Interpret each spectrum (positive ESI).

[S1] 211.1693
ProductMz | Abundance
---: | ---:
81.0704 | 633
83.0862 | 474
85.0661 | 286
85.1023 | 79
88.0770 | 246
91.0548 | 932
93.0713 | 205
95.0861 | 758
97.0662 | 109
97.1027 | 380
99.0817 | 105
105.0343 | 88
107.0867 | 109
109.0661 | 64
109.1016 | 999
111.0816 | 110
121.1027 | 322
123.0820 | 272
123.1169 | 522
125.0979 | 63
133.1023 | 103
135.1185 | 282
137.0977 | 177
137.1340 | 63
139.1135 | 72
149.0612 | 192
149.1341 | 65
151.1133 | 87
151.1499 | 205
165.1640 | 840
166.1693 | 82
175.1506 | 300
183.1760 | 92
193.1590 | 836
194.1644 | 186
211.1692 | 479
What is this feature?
The ion is C13H23O2+. Confidence 1.00. Retention time: 5.0 min.
Peak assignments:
- 211.1692 precursor
- 193.1590 C13H21O+ (loss of H2O)
- 165.1640 C12H21+ (loss of CH2O2)
- 133.1023 C10H13+ (loss of C3H10O2)
- 123.1169 C9H15+ (loss of C4H8O2)
- 111.0816 C7H11O+ (loss of C6H12O)
- 109.1016 C8H13+ (loss of C5H10O2)
- 109.0661 C7H9O+ (loss of C6H14O)
- 107.0867 C8H11+ (loss of C5H12O2)
- 99.0817 C6H11O+ (loss of C7H12O)
- 95.0861 C7H11+ (loss of C6H12O2)
- 91.0548 C7H7+ (loss of C6H16O2)
- 85.1023 C6H13+ (loss of C7H10O2)
- 85.0661 C5H9O+ (loss of C8H14O)
- 83.0862 C6H11+ (loss of C7H12O2)
- 81.0704 C6H9+ (loss of C7H14O2)

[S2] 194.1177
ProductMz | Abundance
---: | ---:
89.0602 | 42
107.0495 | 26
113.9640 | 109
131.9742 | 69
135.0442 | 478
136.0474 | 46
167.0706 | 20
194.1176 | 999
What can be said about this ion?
The ion is C11H16NO2+. Confidence 0.99. Retention time: 5.0 min.
Peak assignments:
- 194.1176 precursor
- 135.0442 C8H7O2+ (loss of C3H9N)
- 107.0495 C7H7O+ (loss of C4H9NO)

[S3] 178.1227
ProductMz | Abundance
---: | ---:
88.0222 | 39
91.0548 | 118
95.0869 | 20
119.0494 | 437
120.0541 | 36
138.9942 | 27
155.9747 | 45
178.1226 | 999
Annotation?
The ion is C11H16NO+. Confidence 1.00. Retention time: 5.0 min.
Peak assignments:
- 178.1226 precursor
- 119.0494 C8H7O+ (loss of C3H9N)
- 91.0548 C7H7+ (loss of C4H9NO)

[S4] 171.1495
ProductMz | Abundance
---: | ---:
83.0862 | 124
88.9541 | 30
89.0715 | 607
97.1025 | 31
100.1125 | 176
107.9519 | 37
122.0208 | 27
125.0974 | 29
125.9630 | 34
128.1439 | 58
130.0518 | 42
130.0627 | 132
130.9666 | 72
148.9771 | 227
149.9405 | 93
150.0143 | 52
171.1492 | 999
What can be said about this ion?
Likely formula C9H18N2O ([M+H]+, ion C9H19N2O+). Confidence 0.94. Retention time: 5.0 min.
Candidates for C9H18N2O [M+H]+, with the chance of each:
- 1-Cyclohexyl-3-ethylurea, CCNC(=O)NC1CCCCC1 (0.13)
- other (0.87)
Peak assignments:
- 171.1492 precursor
- 128.1439 C8H18N+ (loss of HNCO)
- 125.0974 C8H13O+ (loss of CH6N2)
- 100.1125 C6H14N+ (loss of C3H5NO)
- 97.1025 C7H13+ (loss of C2H6N2O)
- 89.0715 C3H9N2O+ (loss of C6H10)
- 83.0862 C6H11+ (loss of C3H8N2O)

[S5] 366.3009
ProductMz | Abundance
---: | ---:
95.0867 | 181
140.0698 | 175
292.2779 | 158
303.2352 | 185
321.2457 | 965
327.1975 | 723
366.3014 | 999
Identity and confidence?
Not annotated. Retention time: 5.1 min.

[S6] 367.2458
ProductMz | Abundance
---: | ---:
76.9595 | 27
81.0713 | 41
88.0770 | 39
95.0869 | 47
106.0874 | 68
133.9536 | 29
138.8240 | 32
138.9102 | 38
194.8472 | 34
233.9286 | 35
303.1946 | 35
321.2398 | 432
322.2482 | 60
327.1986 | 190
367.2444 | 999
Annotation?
Unknown. Retention time: 5.1 min.

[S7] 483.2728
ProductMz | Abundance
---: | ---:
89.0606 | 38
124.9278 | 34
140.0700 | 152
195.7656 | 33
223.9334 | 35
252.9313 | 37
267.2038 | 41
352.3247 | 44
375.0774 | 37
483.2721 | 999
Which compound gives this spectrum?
Unknown. Retention time: 5.1 min.

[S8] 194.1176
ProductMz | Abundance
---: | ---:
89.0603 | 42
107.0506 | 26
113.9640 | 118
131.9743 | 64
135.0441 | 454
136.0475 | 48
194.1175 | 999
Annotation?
The ion is C11H16NO2+. Confidence 0.99. Retention time: 5.1 min.
Peak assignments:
- 194.1175 precursor
- 135.0441 C8H7O2+ (loss of C3H9N)

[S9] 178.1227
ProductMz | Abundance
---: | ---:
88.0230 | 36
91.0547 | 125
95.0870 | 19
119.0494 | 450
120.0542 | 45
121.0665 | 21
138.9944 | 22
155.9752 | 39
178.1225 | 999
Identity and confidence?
The ion is C11H16NO+. Confidence 0.99. Retention time: 5.1 min.
Peak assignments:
- 178.1225 precursor
- 119.0494 C8H7O+ (loss of C3H9N)
- 91.0547 C7H7+ (loss of C4H9NO)

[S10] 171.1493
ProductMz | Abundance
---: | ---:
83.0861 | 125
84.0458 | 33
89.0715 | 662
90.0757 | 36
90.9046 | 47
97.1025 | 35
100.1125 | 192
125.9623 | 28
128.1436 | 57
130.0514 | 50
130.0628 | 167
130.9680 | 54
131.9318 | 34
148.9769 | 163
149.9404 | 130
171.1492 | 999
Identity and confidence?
Likely formula C9H18N2O ([M+H]+, ion C9H19N2O+). Confidence 0.93. Retention time: 5.1 min.
Candidates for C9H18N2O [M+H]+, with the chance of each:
- 1-Cyclohexyl-3-ethylurea, CCNC(=O)NC1CCCCC1 (0.13)
- other (0.87)
Peak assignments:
- 171.1492 precursor
- 128.1436 C8H18N+ (loss of HNCO)
- 100.1125 C6H14N+ (loss of C3H5NO)
- 97.1025 C7H13+ (loss of C2H6N2O)
- 89.0715 C3H9N2O+ (loss of C6H10)
- 83.0861 C6H11+ (loss of C3H8N2O)

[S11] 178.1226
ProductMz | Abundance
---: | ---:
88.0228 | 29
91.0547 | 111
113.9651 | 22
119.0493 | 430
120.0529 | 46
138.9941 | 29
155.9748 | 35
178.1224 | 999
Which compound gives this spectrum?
The ion is C11H16NO+. Confidence 1.00. Retention time: 5.2 min.
Peak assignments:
- 178.1224 precursor
- 119.0493 C8H7O+ (loss of C3H9N)
- 91.0547 C7H7+ (loss of C4H9NO)

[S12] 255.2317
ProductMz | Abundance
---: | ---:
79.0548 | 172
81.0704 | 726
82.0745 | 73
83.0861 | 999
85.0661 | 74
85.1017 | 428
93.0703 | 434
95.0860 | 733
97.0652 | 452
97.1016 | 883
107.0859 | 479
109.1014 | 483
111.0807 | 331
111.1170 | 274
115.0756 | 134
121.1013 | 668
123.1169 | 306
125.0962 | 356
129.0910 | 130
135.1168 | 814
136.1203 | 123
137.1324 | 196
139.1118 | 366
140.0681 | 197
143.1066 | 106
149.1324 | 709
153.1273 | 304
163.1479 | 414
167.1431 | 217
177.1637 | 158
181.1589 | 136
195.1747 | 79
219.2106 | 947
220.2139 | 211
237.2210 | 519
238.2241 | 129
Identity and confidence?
The ion is C16H31O2+. Confidence 1.00. Retention time: 5.2 min.
Peak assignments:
- 237.2210 C16H29O+ (loss of H2O)
- 219.2106 C16H27+ (loss of 2 H2O)
- 195.1747 C13H23O+ (loss of C3H8O)
- 181.1589 C12H21O+ (loss of C4H10O)
- 177.1637 C13H21+ (loss of C3H10O2)
- 167.1431 C11H19O+ (loss of C5H12O)
- 153.1273 C10H17O+ (loss of C6H14O)
- 143.1066 C8H15O2+ (loss of C8H16)
- 139.1118 C9H15O+ (loss of C7H16O)
- 137.1324 C10H17+ (loss of C6H14O2)
- 135.1168 C10H15+ (loss of C6H16O2)
- 129.0910 C7H13O2+ (loss of C9H18)
- 125.0962 C8H13O+ (loss of C8H18O)
- 123.1169 C9H15+ (loss of C7H16O2)
- 121.1013 C9H13+ (loss of C7H18O2)
- 115.0756 C6H11O2+ (loss of C10H20)
- 111.1170 C8H15+ (loss of C8H16O2)
- 111.0807 C7H11O+ (loss of C9H20O)
- 109.1014 C8H13+ (loss of C8H18O2)
- 107.0859 C8H11+ (loss of C8H20O2)
- 97.1016 C7H13+ (loss of C9H18O2)
- 97.0652 C6H9O+ (loss of C10H22O)
- 95.0860 C7H11+ (loss of C9H20O2)
- 93.0703 C7H9+ (loss of C9H22O2)
- 85.1017 C6H13+ (loss of C10H18O2)
- 85.0661 C5H9O+ (loss of C11H22O)
- 83.0861 C6H11+ (loss of C10H20O2)
- 81.0704 C6H9+ (loss of C10H22O2)
- 79.0548 C6H7+ (loss of C10H24O2)

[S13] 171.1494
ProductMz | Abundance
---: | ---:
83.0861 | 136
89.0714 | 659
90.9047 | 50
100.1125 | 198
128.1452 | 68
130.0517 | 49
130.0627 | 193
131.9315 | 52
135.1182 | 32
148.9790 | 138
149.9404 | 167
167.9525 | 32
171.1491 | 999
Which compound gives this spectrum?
Likely formula C9H18N2O ([M+H]+, ion C9H19N2O+). Confidence 0.91. Retention time: 5.2 min.
Candidates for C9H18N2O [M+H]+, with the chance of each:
- 1-Cyclohexyl-3-ethylurea, CCNC(=O)NC1CCCCC1 (0.13)
- other (0.87)
Peak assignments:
- 171.1491 precursor
- 100.1125 C6H14N+ (loss of C3H5NO)
- 89.0714 C3H9N2O+ (loss of C6H10)
- 83.0861 C6H11+ (loss of C3H8N2O)

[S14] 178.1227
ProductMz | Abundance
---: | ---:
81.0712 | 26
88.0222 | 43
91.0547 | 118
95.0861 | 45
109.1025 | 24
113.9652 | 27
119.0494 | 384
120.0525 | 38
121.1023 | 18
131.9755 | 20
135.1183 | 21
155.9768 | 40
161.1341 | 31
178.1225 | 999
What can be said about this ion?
The ion is C11H16NO+. Confidence 1.00. Retention time: 5.3 min.
Peak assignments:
- 178.1225 precursor
- 135.1183 C10H15+ (loss of HNCO)
- 121.1023 C9H13+ (loss of C2H3NO)
- 119.0494 C8H7O+ (loss of C3H9N)
- 109.1025 C8H13+ (loss of C3H3NO)
- 95.0861 C7H11+ (loss of C4H5NO)
- 91.0547 C7H7+ (loss of C4H9NO)

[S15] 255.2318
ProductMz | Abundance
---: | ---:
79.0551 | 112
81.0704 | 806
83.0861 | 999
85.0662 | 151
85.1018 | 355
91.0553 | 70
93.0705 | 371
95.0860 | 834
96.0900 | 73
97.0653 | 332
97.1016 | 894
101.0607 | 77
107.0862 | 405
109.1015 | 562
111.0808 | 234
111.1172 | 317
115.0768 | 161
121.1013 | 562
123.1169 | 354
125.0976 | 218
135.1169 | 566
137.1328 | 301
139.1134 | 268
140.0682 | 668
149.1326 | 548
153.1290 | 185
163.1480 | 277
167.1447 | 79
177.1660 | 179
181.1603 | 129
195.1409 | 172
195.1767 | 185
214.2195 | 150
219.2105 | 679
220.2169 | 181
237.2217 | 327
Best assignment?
The ion is C16H31O2+. Confidence 1.00. Retention time: 5.3 min.
Peak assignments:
- 237.2217 C16H29O+ (loss of H2O)
- 219.2105 C16H27+ (loss of 2 H2O)
- 137.1328 C10H17+ (loss of C6H14O2)
- 135.1169 C10H15+ (loss of C6H16O2)
- 123.1169 C9H15+ (loss of C7H16O2)
- 121.1013 C9H13+ (loss of C7H18O2)
- 111.1172 C8H15+ (loss of C8H16O2)
- 111.0808 C7H11O+ (loss of C9H20O)
- 109.1015 C8H13+ (loss of C8H18O2)
- 107.0862 C8H11+ (loss of C8H20O2)
- 101.0607 C5H9O2+ (loss of C11H22)
- 97.1016 C7H13+ (loss of C9H18O2)
- 97.0653 C6H9O+ (loss of C10H22O)
- 95.0860 C7H11+ (loss of C9H20O2)
- 93.0705 C7H9+ (loss of C9H22O2)
- 91.0553 C7H7+ (loss of C9H24O2)
- 85.1018 C6H13+ (loss of C10H18O2)
- 83.0861 C6H11+ (loss of C10H20O2)
- 81.0704 C6H9+ (loss of C10H22O2)
- 79.0551 C6H7+ (loss of C10H24O2)

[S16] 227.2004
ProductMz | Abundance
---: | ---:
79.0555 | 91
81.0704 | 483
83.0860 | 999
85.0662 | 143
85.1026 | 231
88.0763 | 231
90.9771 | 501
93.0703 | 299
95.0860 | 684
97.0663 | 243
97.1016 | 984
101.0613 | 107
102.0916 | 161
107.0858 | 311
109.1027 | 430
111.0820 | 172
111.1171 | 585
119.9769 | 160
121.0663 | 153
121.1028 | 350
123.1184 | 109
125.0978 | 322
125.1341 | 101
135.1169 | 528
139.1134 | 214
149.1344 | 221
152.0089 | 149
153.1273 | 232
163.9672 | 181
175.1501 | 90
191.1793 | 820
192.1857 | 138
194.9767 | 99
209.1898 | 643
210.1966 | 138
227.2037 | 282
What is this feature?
Likely formula C14H26O2 ([M+H]+, ion C14H27O2+). Confidence 0.96. Retention time: 5.5 min.
Candidates, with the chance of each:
- delta-Tetradecalactone, CCCCCCCCCC1CCCC(=O)O1 as [M+H]+ (0.25)
- gamma-Tetradecalactone, CCCCCCCCCCC1CCC(=O)O1 as [M+H]+ (0.07)
- hydroxytetradecanoate, CCCCCCCCCCCC(O)CC(=O)O as [M+H-H2O]+ (0.06)
- other (0.62)
Peak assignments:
- 227.2037 precursor
- 209.1898 C14H25O+ (loss of H2O)
- 191.1793 C14H23+ (loss of 2 H2O)
- 153.1273 C10H17O+ (loss of C4H10O)
- 111.1171 C8H15+ (loss of C6H12O2)
- 107.0858 C8H11+ (loss of C6H16O2)
- 97.1016 C7H13+ (loss of C7H14O2)
- 95.0860 C7H11+ (loss of C7H16O2)
- 93.0703 C7H9+ (loss of C7H18O2)
- 83.0860 C6H11+ (loss of C8H16O2)
- 81.0704 C6H9+ (loss of C8H18O2)
- 79.0555 C6H7+ (loss of C8H20O2)

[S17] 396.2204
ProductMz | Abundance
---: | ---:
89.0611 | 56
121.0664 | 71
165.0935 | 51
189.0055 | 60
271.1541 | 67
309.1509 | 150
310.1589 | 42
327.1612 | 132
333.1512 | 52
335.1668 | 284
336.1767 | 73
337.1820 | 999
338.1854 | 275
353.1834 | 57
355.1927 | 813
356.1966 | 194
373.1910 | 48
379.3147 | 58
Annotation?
Unknown. Retention time: 5.5 min.

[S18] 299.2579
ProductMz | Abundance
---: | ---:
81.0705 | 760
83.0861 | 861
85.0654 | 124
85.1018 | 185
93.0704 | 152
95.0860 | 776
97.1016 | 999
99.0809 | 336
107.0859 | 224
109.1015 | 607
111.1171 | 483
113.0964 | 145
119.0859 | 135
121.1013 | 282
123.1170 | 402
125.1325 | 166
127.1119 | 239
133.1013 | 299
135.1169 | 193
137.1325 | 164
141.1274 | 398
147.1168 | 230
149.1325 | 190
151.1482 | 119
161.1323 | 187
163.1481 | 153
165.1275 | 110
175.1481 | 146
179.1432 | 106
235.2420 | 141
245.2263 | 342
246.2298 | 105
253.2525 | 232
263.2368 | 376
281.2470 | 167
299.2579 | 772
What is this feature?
The ion is C18H35O3+. Confidence 1.00. Retention time: 5.5 min.
Peak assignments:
- 299.2579 precursor
- 263.2368 C18H31O+ (loss of 2 H2O)
- 253.2525 C17H33O+ (loss of CH2O2)
- 245.2263 C18H29+ (loss of 3 H2O)
- 235.2420 C17H31+ (loss of CH2O2 + H2O)
- 163.1481 C12H19+ (loss of C6H16O3)
- 161.1323 C12H17+ (loss of C6H18O3)
- 151.1482 C11H19+ (loss of C7H16O3)
- 149.1325 C11H17+ (loss of C7H18O3)
- 147.1168 C11H15+ (loss of C7H20O3)
- 141.1274 C9H17O+ (loss of C9H18O2)
- 137.1325 C10H17+ (loss of C8H18O3)
- 135.1169 C10H15+ (loss of C8H20O3)
- 133.1013 C10H13+ (loss of C8H22O3)
- 127.1119 C8H15O+ (loss of C10H20O2)
- 125.1325 C9H17+ (loss of C9H18O3)
- 123.1170 C9H15+ (loss of C9H20O3)
- 121.1013 C9H13+ (loss of C9H22O3)
- 119.0859 C9H11+ (loss of C9H24O3)
- 113.0964 C7H13O+ (loss of C11H22O2)
- 111.1171 C8H15+ (loss of C10H20O3)
- 109.1015 C8H13+ (loss of C10H22O3)
- 107.0859 C8H11+ (loss of C10H24O3)
- 99.0809 C6H11O+
- 97.1016 C7H13+
- 95.0860 C7H11+
- 93.0704 C7H9+
- 85.1018 C6H13+
- 85.0654 C5H9O+
- 83.0861 C6H11+
- 81.0705 C6H9+

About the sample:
Organism: Homo sapiens
Instrument: Q Exactive
Preparation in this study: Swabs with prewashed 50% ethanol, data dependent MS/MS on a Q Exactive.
Material: skin or object surface swab
Extract: 50% ethanol swab
Study: MS Group 4 Person 4.1 through 4.4
